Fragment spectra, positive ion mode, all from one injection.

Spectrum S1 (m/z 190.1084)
80.050 | 11 [C5H6N+]; 81.045 | 6 [C4H5N2+]; 107.061 | 16 [C6H7N2+ (C3H5N3 lost)]; 108.056 | 16 [C5H6N3+ (C4H6N2 lost)]; 109.076 | 12 [C6H9N2+ (C3H3N3 lost)]; 110.072 | 24 [C5H8N3+ (C4H4N2 lost)]; 111.080 | 13; 112.088 | 6 [C5H10N3+ (C4H2N2 lost)]
122.071 | 14 [C6H8N3+ (C3H4N2 lost)]; 124.087 | 15 [C6H10N3+ (C3H2N2 lost)]; 133.076 | 7; 134.071 | 6 [C7H8N3+ (C2H4N2 lost)]; 136.087 | 6 [C7H10N3+ (C2H2N2 lost)]; 148.087 | 28 [C8H10N3+ (CH2N2 lost)]; 149.082 | 100 [C7H9N4+ (C2H3N lost)]; 150.089 | 17 [C7H10N4+•]
150.103 | 11 [C8H12N3+ (CN2 lost)]; 151.098 | 11 [C7H11N4+ (C2HN lost)]; 163.098 | 13 [C8H11N4+ (HCN lost)]; 173.082 | 14 [C9H9N4+ (NH3 lost)]; 175.098 | 7; 190.109 | 44 [precursor]
Assignment: The ion is C9H12N5+. Estimated probability 0.97. RT = 7.7 min

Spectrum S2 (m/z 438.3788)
81.070 | 7 [C6H9+]; 85.102 | 15 [C6H13+]; 89.060 | 100; 90.064 | 5; 93.070 | 5 [C7H9+]; 95.086 | 7 [C7H11+]; 97.102 | 4; 107.086 | 6 [C8H11+]
109.101 | 9 [C8H13+]; 119.086 | 4 [C9H11+]; 121.101 | 5 [C9H13+]; 133.086 | 59; 134.089 | 4; 135.117 | 5 [C10H15+]; 147.117 | 5 [C11H15+]; 151.097 | 4 [C6H15O4+]
177.112 | 11; 195.122 | 4 [C8H19O5+]; 239.149 | 30 [C10H23O6+]; 240.152 | 4; 421.351 | 23 [C23H49O6+ (NH3 lost)]; 422.356 | 7
Assignment: Likely formula C23H48O6 ([M+NH4]+, ion C23H52NO6+). Class: Organooxygen compounds. Estimated probability 0.97. RT = 5.7 min.
Structure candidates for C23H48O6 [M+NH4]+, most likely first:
- 2-[2-[2-[2-(2-tridecoxyethoxy)ethoxy]ethoxy]ethoxy]ethanol, CCCCCCCCCCCCCOCCOCCOCCOCCOCCO (0.30)
- other (0.70)

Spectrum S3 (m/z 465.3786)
85.102 | 15 [C6H13+]; 87.045 | 3; 89.060 | 100; 90.064 | 5; 97.102 | 3; 117.091 | 3; 133.086 | 48; 134.089 | 3
177.112 | 11; 239.149 | 4 [C10H23O6+]; 255.232 | 40 [C16H31O2+]; 256.235 | 4; 283.175 | 7 [C12H27O7+]
Assignment: Likely formula C25H52O7 ([M+H]+, ion C25H53O7+). Class: Organooxygen compounds. Estimated probability 0.97. RT = 5.7 min.
Structure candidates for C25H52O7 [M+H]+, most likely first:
- CCCCCCCCCCCCCOCCOCCOCCOCCOCCOCCO (0.30)
- CC(C)CCCCCCCCCCOCCOCCOCCOCCOCCOCCO (0.05)
- other (0.65)

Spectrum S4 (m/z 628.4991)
83.086 | 4 [C6H11+]; 85.102 | 16 [C6H13+]; 87.045 | 7 [C4H7O2+]; 89.060 | 100 [C4H9O2+]; 90.063 | 5; 97.102 | 5 [C7H13+]; 117.091 | 8 [C6H13O2+]; 133.086 | 56
134.089 | 4; 177.112 | 20 [C8H17O4+]; 221.138 | 4 [C10H21O5+]; 285.278 | 6 [C18H37O2+]; 329.305 | 4 [C20H41O3+]; 415.253 | 4 [C18H39O10+]; 611.473 | 6 [C32H67O10+ (NH3 lost)]
Assignment: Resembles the [M+NH4]+ spectrum of Polidocanol (CCCCCCCCCCCCOCCOCCOCCOCCOCCOCCOCCOCCOCCO, m/z 600.4681); the precursor differs by +C2H4. Likely C32H66O10, observed as [M+NH4]+. Reads as C2H4 more (chain two carbons longer, or two methyls). The formula is firmer than the structure. RT = 5.8 min

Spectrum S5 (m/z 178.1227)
88.023 | 3; 91.055 | 14 [C7H7+ (C4H9NO lost)]; 98.986 | 2; 119.049 | 50 [C8H7O+ (C3H9N lost)]; 120.054 | 3; 121.066 | 3; 133.066 | 3; 133.102 | 2
147.044 | 8; 155.977 | 6; 161.060 | 4; 172.955 | 3; 174.985 | 17; 178.123 | 100 [precursor]
Assignment: The ion is C11H16NO+. Estimated probability 1.00. RT = 8.8 min

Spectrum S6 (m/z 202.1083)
79.030 | 4; 93.045 | 6 [C5H5N2+]; 95.061 | 4; 120.056 | 17 [C6H6N3+ (C4H6N2 lost)]; 121.064 | 4; 122.072 | 4 [C6H8N3+ (C4H4N2 lost)]; 124.087 | 3; 134.071 | 6 [C7H8N3+ (C3H4N2 lost)]
135.067 | 5 [C6H7N4+ (C4H5N lost)]; 136.087 | 4 [C7H10N3+ (C3H2N2 lost)]; 161.082 | 100 [C8H9N4+ (C2H3N lost)]; 162.087 | 8; 163.098 | 4 [C8H11N4+ (C2HN lost)]; 175.098 | 6 [C9H11N4+ (HCN lost)]; 179.093 | 11; 202.109 | 28 [precursor]
Assignment: The ion is C10H12N5+. Estimated probability 0.99. RT = 6.5 min

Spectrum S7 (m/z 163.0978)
80.037 | 4; 81.045 | 35 [C4H5N2+ (C4H6N2 lost)]; 82.053 | 32; 83.061 | 13 [C4H7N2+ (C4H4N2 lost)]; 95.061 | 16 [C5H7N2+ (C3H4N2 lost)]; 97.076 | 13 [C5H9N2+ (C3H2N2 lost)]; 98.072 | 4; 105.034 | 14
107.061 | 5 [C6H7N2+ (C2H4N2 lost)]; 113.964 | 5; 120.056 | 5 [C6H6N3+ (C2H5N lost)]; 121.064 | 7; 121.076 | 8 [C7H9N2+ (CH2N2 lost)]; 122.071 | 97 [C6H8N3+ (C2H3N lost)]; 123.067 | 6; 123.079 | 37
124.087 | 9 [C6H10N3+ (C2HN lost)]; 136.087 | 40 [C7H10N3+ (HCN lost)]; 140.082 | 11; 146.071 | 5 [C8H8N3+ (NH3 lost)]; 148.087 | 6; 163.098 | 100 [precursor]
Assignment: The ion is C8H11N4+. Estimated probability 1.00. RT = 6.4 min

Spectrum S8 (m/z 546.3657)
83.086 | 3; 85.102 | 16 [C6H13+]; 87.045 | 4 [C4H7O2+]; 89.060 | 100 [C4H9O2+]; 90.063 | 4; 97.102 | 5 [C7H13+]; 115.112 | 6 [C7H15O+]; 117.091 | 11 [C6H13O2+]
133.086 | 59; 134.089 | 4; 151.097 | 4; 173.154 | 9 [C10H21O2+]; 175.133 | 3; 177.112 | 14 [C8H17O4+]; 195.123 | 3; 239.149 | 24 [C10H23O6+]
240.152 | 3; 299.294 | 5 [C19H39O2+]; 449.384 | 58 [C25H53O6+ (H3NO3S lost)]; 450.387 | 20
Assignment: Likely formula C25H52O9S ([M+NH4]+, ion C25H56NO9S+). Class: Organic sulfuric acids and derivatives. Estimated probability 0.92. RT = 6.3 min.
Structure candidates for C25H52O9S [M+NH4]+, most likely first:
- CCCCCCCCCCCCCCCOCCOCCOCCOCCOCCOS(=O)(=O)O (0.47)
- other (0.53)

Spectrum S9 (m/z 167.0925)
109.076 | 3; 124.087 | 13 [C6H10N3+ (HNCO lost)]; 125.082 | 100 [C5H9N4+ (C2H2O lost)]; 126.086 | 6; 150.102 | 4; 167.092 | 14 [precursor]
Assignment: The ion is C7H11N4O+. Class: Organonitrogen compounds. Estimated probability 0.98. RT = 6.8 min

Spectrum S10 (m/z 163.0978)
81.045 | 34 [C4H5N2+ (C4H6N2 lost)]; 82.053 | 28; 83.061 | 15 [C4H7N2+ (C4H4N2 lost)]; 95.061 | 14 [C5H7N2+ (C3H4N2 lost)]; 97.076 | 13 [C5H9N2+ (C3H2N2 lost)]; 98.072 | 5 [C4H8N3+ (C4H3N lost)]; 105.034 | 9; 107.061 | 7 [C6H7N2+ (C2H4N2 lost)]
110.072 | 5 [C5H8N3+ (C3H3N lost)]; 120.056 | 5 [C6H6N3+ (C2H5N lost)]; 121.064 | 7; 121.076 | 10 [C7H9N2+ (CH2N2 lost)]; 122.071 | 95 [C6H8N3+ (C2H3N lost)]; 123.067 | 7; 123.079 | 31; 123.092 | 6
124.088 | 12 [C6H10N3+ (C2HN lost)]; 136.087 | 37 [C7H10N3+ (HCN lost)]; 140.082 | 9; 146.071 | 7 [C8H8N3+ (NH3 lost)]; 148.087 | 8; 163.098 | 100 [precursor]
Assignment: The ion is C8H11N4+. Estimated probability 1.00. RT = 6.8 min

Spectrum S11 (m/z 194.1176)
89.060 | 9; 107.049 | 4 [C7H7O+ (C4H9NO lost)]; 109.960 | 2; 133.086 | 3; 135.044 | 51 [C8H7O2+ (C3H9N lost)]; 136.047 | 5; 138.068 | 2; 141.972 | 3
142.980 | 3; 149.963 | 2; 170.973 | 8; 188.927 | 2; 194.118 | 100 [precursor]
Assignment: The ion is C11H16NO2+. Estimated probability 0.99. RT = 8.6 min

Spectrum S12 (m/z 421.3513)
81.070 | 8 [C6H9+]; 83.086 | 4; 85.102 | 16 [C6H13+]; 89.060 | 100; 90.063 | 5; 93.070 | 5 [C7H9+]; 95.086 | 8 [C7H11+]; 97.102 | 4
107.086 | 8 [C8H11+]; 109.101 | 9 [C8H13+]; 119.086 | 4 [C9H11+]; 121.101 | 6 [C9H13+]; 133.086 | 46; 135.117 | 6 [C10H15+]; 147.117 | 4 [C11H15+]; 151.097 | 4
159.117 | 4; 177.112 | 7; 195.123 | 5 [C8H19O5+]; 239.149 | 13 [C10H23O6+]; 255.232 | 18; 421.348 | 6 [precursor]
Assignment: Likely formula C23H48O6 ([M+H]+, ion C23H49O6+). Class: Organooxygen compounds. Estimated probability 0.96. RT = 5.7 min.
Structure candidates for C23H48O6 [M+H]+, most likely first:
- 2-[2-[2-[2-(2-tridecoxyethoxy)ethoxy]ethoxy]ethoxy]ethanol, CCCCCCCCCCCCCOCCOCCOCCOCCOCCO (0.30)
- CCCCCCC(C)CCCCCOCCOCCOCCOCCOCCO (in silico) (0.03)
- other (0.67)

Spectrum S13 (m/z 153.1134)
83.061 | 6 [C4H7N2+ (C3H6N2 lost)]; 85.077 | 13 [C4H9N2+ (C3H4N2 lost)]; 89.002 | 4; 95.061 | 20 [C5H7N2+ (C2H6N2 lost)]; 97.076 | 8 [C5H9N2+ (C2H4N2 lost)]; 109.076 | 11 [C6H9N2+ (CH4N2 lost)]; 110.072 | 20 [C5H8N3+ (C2H5N lost)]; 111.080 | 19
111.092 | 39 [C6H11N2+ (CH2N2 lost)]; 112.036 | 7; 112.087 | 100 [C5H10N3+ (C2H3N lost)]; 113.071 | 3; 113.089 | 5; 113.964 | 3; 114.103 | 4; 136.087 | 31 [C7H10N3+ (NH3 lost)]
137.107 | 4; 153.113 | 48 [precursor]
Assignment: The ion is C7H13N4+. Estimated probability 1.00. RT = 6.9 min

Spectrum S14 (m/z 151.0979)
82.066 | 4; 83.061 | 11 [C4H7N2+ (C3H4N2 lost)]; 84.056 | 5 [C3H6N3+ (C4H5N lost)]; 85.077 | 5 [C4H9N2+ (C3H2N2 lost)]; 88.005 | 8; 93.045 | 4; 95.061 | 9 [C5H7N2+ (C2H4N2 lost)]; 97.076 | 8 [C5H9N2+ (C2H2N2 lost)]
107.061 | 4; 109.076 | 19 [C6H9N2+ (CH2N2 lost)]; 110.072 | 61 [C5H8N3+ (C2H3N lost)]; 111.056 | 3; 111.079 | 100; 111.091 | 18 [C6H11N2+ (CN2 lost)]; 112.036 | 4; 112.088 | 29 [C5H10N3+ (C2HN lost)]
122.071 | 7 [C6H8N3+ (CH3N lost)]; 124.087 | 17 [C6H10N3+ (HCN lost)]; 134.071 | 11 [C7H8N3+ (NH3 lost)]; 135.092 | 5; 136.087 | 10; 151.098 | 91 [precursor]
Assignment: The ion is C7H11N4+. Estimated probability 0.99. RT = 7.1 min

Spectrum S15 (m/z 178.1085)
81.045 | 7 [C4H5N2+ (C4H7N3 lost)]; 95.061 | 27 [C5H7N2+ (C3H5N3 lost)]; 96.056 | 8 [C4H6N3+ (C4H6N2 lost)]; 97.076 | 9 [C5H9N2+ (C3H3N3 lost)]; 109.076 | 8 [C6H9N2+ (C2H3N3 lost)]; 110.072 | 28 [C5H8N3+ (C3H4N2 lost)]; 111.080 | 5; 111.092 | 7 [C6H11N2+ (C2HN3 lost)]
112.087 | 9 [C5H10N3+ (C3H2N2 lost)]; 120.056 | 7 [C6H6N3+ (C2H6N2 lost)]; 121.076 | 4 [C7H9N2+ (CH3N3 lost)]; 122.071 | 8 [C6H8N3+ (C2H4N2 lost)]; 134.071 | 4 [C7H8N3+ (CH4N2 lost)]; 136.087 | 36 [C7H10N3+ (CH2N2 lost)]; 137.082 | 100 [C6H9N4+ (C2H3N lost)]; 138.066 | 5
138.102 | 12 [C7H12N3+ (CN2 lost)]; 154.097 | 4; 155.975 | 5; 161.082 | 9 [C8H9N4+ (NH3 lost)]; 162.102 | 8; 178.108 | 29 [precursor]
Assignment: The ion is C8H12N5+. Estimated probability 1.00. RT = 7.2 min

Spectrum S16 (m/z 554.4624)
83.086 | 4 [C6H11+]; 85.102 | 16 [C6H13+]; 87.045 | 5 [C4H7O2+]; 89.060 | 100; 90.063 | 4; 97.102 | 5 [C7H13+]; 117.091 | 6 [C6H13O2+]; 133.086 | 59
134.089 | 4; 177.112 | 19; 221.138 | 4; 299.294 | 4; 327.201 | 11 [C14H31O8+]; 537.436 | 9 [C29H61O8+ (NH3 lost)]; 538.439 | 5
Assignment: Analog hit: Polidocanol | CCCCCCCCCCCCOCCOCCOCCOCCOCCOCCOCCOCCOCCO | [M+NH4]+ | delta -46.0055 | -CH2O2. Ion C29H64NO8+, neutral C29H60O8. Treat the relationship as a lead only. RT = 5.9 min

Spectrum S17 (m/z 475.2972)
251.047 | 88 [C12H12O4P+]; 252.050 | 13; 307.109 | 74 [C16H20O4P+]; 308.112 | 14; 363.172 | 100 [C20H28O4P+]; 364.175 | 28; 419.234 | 19 [C24H36O4P+ (C4H8 lost)]; 420.238 | 5
Assignment: Likely formula C28H43O4P ([M+H]+, ion C28H44O4P+). Class: Organic phosphoric acids and derivatives. Estimated probability 0.90. RT = 6.4 min.
Structure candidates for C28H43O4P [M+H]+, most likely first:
- bis(2,4-ditert-butylphenyl) hydrogen phosphate, CC(C)(C)c1ccc(OP(=O)(O)Oc2ccc(C(C)(C)C)cc2C(C)(C)C)c(C(C)(C)C)c1 (0.30)
- bis(2,6-ditert-butylphenyl) hydrogen phosphate, CC(C)(C)c1cccc(C(C)(C)C)c1OP(=O)(O)Oc1c(C(C)(C)C)cccc1C(C)(C)C (0.07)
- CC(C)(C)CC(C)(C)c1ccc(OP(=O)(O)Oc2ccc(C(C)(C)CC(C)(C)C)cc2)cc1 (0.04)
- bis(3,5-ditert-butylphenyl) hydrogen phosphate, CC(C)(C)c1cc(OP(=O)(O)Oc2cc(C(C)(C)C)cc(C(C)(C)C)c2)cc(C(C)(C)C)c1 (0.03)
- other (0.56)

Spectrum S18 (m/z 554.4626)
83.086 | 4 [C6H11+]; 85.102 | 17 [C6H13+]; 87.045 | 7 [C4H7O2+]; 89.060 | 100; 90.064 | 8; 97.102 | 6 [C7H13+]; 117.091 | 5 [C6H13O2+]; 133.086 | 52
134.089 | 6; 177.112 | 15; 299.294 | 3; 327.201 | 7 [C14H31O8+]; 537.436 | 8 [C29H61O8+ (NH3 lost)]; 538.439 | 4
Assignment: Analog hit: Polidocanol | CCCCCCCCCCCCOCCOCCOCCOCCOCCOCCOCCOCCOCCO | [M+NH4]+ | delta -46.0055 | -CH2O2. So [M+NH4]+ of C29H60O8. The formula is firmer than the structure. RT = 6.3 min

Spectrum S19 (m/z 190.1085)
80.050 | 13 [C5H6N+]; 81.045 | 5 [C4H5N2+]; 95.061 | 4 [C5H7N2+ (C4H5N3 lost)]; 107.061 | 19 [C6H7N2+ (C3H5N3 lost)]; 108.056 | 14 [C5H6N3+ (C4H6N2 lost)]; 109.076 | 10 [C6H9N2+ (C3H3N3 lost)]; 110.072 | 19 [C5H8N3+ (C4H4N2 lost)]; 111.080 | 9
122.072 | 10 [C6H8N3+ (C3H4N2 lost)]; 124.087 | 15 [C6H10N3+ (C3H2N2 lost)]; 133.076 | 4; 134.071 | 4 [C7H8N3+ (C2H4N2 lost)]; 136.087 | 5 [C7H10N3+ (C2H2N2 lost)]; 148.087 | 24 [C8H10N3+ (CH2N2 lost)]; 149.082 | 100 [C7H9N4+ (C2H3N lost)]; 150.089 | 12
150.103 | 9 [C8H12N3+ (CN2 lost)]; 151.098 | 7 [C7H11N4+ (C2HN lost)]; 163.098 | 8 [C8H11N4+ (HCN lost)]; 173.082 | 10 [C9H9N4+ (NH3 lost)]; 175.098 | 4; 190.109 | 29 [precursor]
Assignment: The ion is C9H12N5+. Estimated probability 0.97. RT = 6.9 min

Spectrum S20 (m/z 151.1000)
82.066 | 4 [C5H8N+ (C2H3N3 lost)]; 83.061 | 10 [C4H7N2+ (C3H4N2 lost)]; 84.056 | 5 [C3H6N3+ (C4H5N lost)]; 85.077 | 6 [C4H9N2+ (C3H2N2 lost)]; 87.005 | 4; 88.005 | 11; 93.045 | 4 [C5H5N2+ (C2H6N2 lost)]; 95.061 | 9 [C5H7N2+ (C2H4N2 lost)]
97.010 | 4; 97.076 | 9 [C5H9N2+ (C2H2N2 lost)]; 109.076 | 19 [C6H9N2+ (CH2N2 lost)]; 110.072 | 61 [C5H8N3+ (C2H3N lost)]; 111.079 | 100; 111.091 | 17 [C6H11N2+ (CN2 lost)]; 112.036 | 5; 112.088 | 28 [C5H10N3+ (C2HN lost)]
122.071 | 8 [C6H8N3+ (CH3N lost)]; 124.087 | 18 [C6H10N3+ (HCN lost)]; 134.071 | 12 [C7H8N3+ (NH3 lost)]; 135.091 | 5; 136.087 | 11; 151.098 | 92 [precursor]
Assignment: The ion is C7H11N4+. Estimated probability 0.91. RT = 7.0 min

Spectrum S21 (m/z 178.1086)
81.045 | 6 [C4H5N2+ (C4H7N3 lost)]; 83.061 | 5 [C4H7N2+ (C4H5N3 lost)]; 95.061 | 26 [C5H7N2+ (C3H5N3 lost)]; 96.056 | 8 [C4H6N3+ (C4H6N2 lost)]; 97.076 | 8 [C5H9N2+ (C3H3N3 lost)]; 109.076 | 8 [C6H9N2+ (C2H3N3 lost)]; 110.072 | 29 [C5H8N3+ (C3H4N2 lost)]; 111.080 | 6
111.092 | 7 [C6H11N2+ (C2HN3 lost)]; 112.087 | 9 [C5H10N3+ (C3H2N2 lost)]; 120.056 | 8 [C6H6N3+ (C2H6N2 lost)]; 121.076 | 5 [C7H9N2+ (CH3N3 lost)]; 122.071 | 8 [C6H8N3+ (C2H4N2 lost)]; 134.071 | 6 [C7H8N3+ (CH4N2 lost)]; 136.087 | 43 [C7H10N3+ (CH2N2 lost)]; 137.082 | 100 [C6H9N4+ (C2H3N lost)]
138.102 | 11 [C7H12N3+ (CN2 lost)]; 154.098 | 5; 155.974 | 6; 161.082 | 10 [C8H9N4+ (NH3 lost)]; 162.102 | 10; 178.108 | 34 [precursor]
Assignment: The ion is C8H12N5+. Estimated probability 1.00. RT = 7.7 min

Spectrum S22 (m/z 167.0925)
109.076 | 5 [C6H9N2+ (CH2N2O lost)]; 122.072 | 3; 124.087 | 13 [C6H10N3+ (HNCO lost)]; 125.082 | 100 [C5H9N4+ (C2H2O lost)]; 126.086 | 5; 150.103 | 7; 167.092 | 14 [precursor]
Assignment: Likely formula C7H10N4O ([M+H]+, ion C7H11N4O+). Class: Organonitrogen compounds. Estimated probability 0.95. RT = 7.4 min.
Structure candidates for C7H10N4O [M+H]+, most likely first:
- CC(=O)Nc1nc(C)nc(C)n1 (in silico) (0.06)
- CC(=O)Nc1nnc(C)c(C)n1 (in silico) (0.05)
- N-[6-(methylamino)pyrimidin-4-yl]acetamide, CNc1cc(NC(C)=O)ncn1 (0.04)
- other (0.85)

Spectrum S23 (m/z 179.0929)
83.061 | 5 [C4H7N2+ (C4H4N2O lost)]; 95.061 | 26 [C5H7N2+ (C3H4N2O lost)]; 96.056 | 7 [C4H6N3+ (C4H5NO lost)]; 97.076 | 12 [C5H9N2+ (C3H2N2O lost)]; 110.072 | 21 [C5H8N3+ (C3H3NO lost)]; 111.092 | 9 [C6H11N2+ (C2N2O lost)]; 111.969 | 6; 112.087 | 16 [C5H10N3+ (C3HNO lost)]
116.972 | 18; 120.056 | 6 [C6H6N3+ (C2H5NO lost)]; 122.071 | 11 [C6H8N3+ (C2H3NO lost)]; 136.087 | 25 [C7H10N3+ (HNCO lost)]; 137.082 | 100 [C6H9N4+ (C2H2O lost)]; 137.106 | 6; 138.086 | 8; 138.102 | 20
139.061 | 7 [C5H7N4O+ (C3H4 lost)]; 139.098 | 12; 139.988 | 7; 161.082 | 9 [C8H9N4+ (H2O lost)]; 162.102 | 10; 179.093 | 24 [precursor]
Assignment: The ion is C8H11N4O+. Estimated probability 0.96. RT = 7.1 min

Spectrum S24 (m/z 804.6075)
83.086 | 3; 85.102 | 11 [C6H13+]; 87.045 | 16 [C4H7O2+]; 89.060 | 100 [C4H9O2+]; 90.063 | 4; 97.102 | 4; 101.060 | 3; 117.091 | 10 [C6H13O2+]
131.070 | 4 [C6H11O3+]; 133.086 | 58; 134.089 | 4; 177.112 | 18 [C8H17O4+]; 221.138 | 4; 283.263 | 10 [C18H35O2+]
Assignment: Likely formula C40H82O14 ([M+NH4]+, ion C40H86NO14+). Estimated probability 0.92. RT = 5.7 min.
Structure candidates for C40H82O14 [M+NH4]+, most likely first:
- CCCCCCCCCCCCCCOCCOCCOCCOCCOCCOCCOCCOCCOCCOCCOCCOCCOCCO (0.49)
- other (0.51)

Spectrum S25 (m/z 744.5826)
83.086 | 5 [C6H11+]; 85.102 | 17 [C6H13+]; 87.045 | 11 [C4H7O2+]; 89.060 | 100 [C4H9O2+]; 90.063 | 4; 97.102 | 7 [C7H13+]; 111.117 | 4; 117.091 | 10 [C6H13O2+]
131.070 | 3; 133.086 | 56; 134.089 | 4; 177.112 | 18 [C8H17O4+]; 221.138 | 4; 313.310 | 4 [C20H41O2+]
Assignment: Likely formula C38H78O12 ([M+NH4]+, ion C38H82NO12+). Class: Organooxygen compounds. Estimated probability 0.96. RT = 6.0 min.
Structure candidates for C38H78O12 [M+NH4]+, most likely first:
- CCCCCCCCCCCCCCCCOCCOCCOCCOCCOCCOCCOCCOCCOCCOCCOCCO (0.44)
- other (0.56)

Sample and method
Organism: Homo sapiens
MS platform: Q Exactive
Study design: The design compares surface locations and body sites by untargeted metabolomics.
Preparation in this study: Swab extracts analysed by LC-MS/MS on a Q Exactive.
Material: skin swab
Dataset: MS Human habitat Group 3
